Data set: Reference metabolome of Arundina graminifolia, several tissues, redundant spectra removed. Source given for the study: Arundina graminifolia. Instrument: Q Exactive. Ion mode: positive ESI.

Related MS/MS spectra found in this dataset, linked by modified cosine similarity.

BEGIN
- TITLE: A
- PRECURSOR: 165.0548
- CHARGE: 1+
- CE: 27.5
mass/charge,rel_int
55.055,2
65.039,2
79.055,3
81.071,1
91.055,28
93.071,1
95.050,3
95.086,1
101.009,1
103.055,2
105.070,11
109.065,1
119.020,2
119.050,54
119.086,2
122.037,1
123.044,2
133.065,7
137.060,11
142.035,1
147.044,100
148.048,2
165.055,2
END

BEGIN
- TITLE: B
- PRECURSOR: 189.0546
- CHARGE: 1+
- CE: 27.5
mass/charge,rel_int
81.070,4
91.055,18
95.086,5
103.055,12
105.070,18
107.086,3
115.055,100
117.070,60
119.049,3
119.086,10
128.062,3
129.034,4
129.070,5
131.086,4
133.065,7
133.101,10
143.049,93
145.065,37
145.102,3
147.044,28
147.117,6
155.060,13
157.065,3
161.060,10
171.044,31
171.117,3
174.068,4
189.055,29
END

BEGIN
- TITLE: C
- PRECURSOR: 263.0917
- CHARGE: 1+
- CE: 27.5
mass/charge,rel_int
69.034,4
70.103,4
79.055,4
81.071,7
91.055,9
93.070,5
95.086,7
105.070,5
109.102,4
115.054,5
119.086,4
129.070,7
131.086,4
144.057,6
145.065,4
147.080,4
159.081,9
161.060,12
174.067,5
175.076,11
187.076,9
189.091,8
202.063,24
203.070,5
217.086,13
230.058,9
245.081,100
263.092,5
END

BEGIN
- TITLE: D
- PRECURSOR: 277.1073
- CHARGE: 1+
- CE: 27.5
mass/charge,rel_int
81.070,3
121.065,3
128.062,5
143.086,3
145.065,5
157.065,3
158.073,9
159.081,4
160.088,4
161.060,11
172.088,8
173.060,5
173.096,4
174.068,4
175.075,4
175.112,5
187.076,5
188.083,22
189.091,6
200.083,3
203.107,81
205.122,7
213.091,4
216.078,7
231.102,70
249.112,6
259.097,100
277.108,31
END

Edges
D - A: 112.053 (+C6H8O2)
B - A: 24.000 (+C2)
D - C: 14.016 (+CH2)

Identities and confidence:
A: Putatively p-coumaric acid (C9H8O3, [M+H]+): c1(C=CC(=O)O)ccc(O)cc1 Alternative with the same formula: 3-hydroxycinnamic acid (O=C(O)C=Cc1cccc(O)c1). (Phenylpropanoids and polyketides > Cinnamic acids and derivatives)
D: Likely formula C15H16O5 ([M+H]+, ion C15H17O5+). Confidence 0.93.
B: The ion is C11H9O3+.
C: Likely formula C14H14O5 ([M+H]+, ion C14H15O5+).
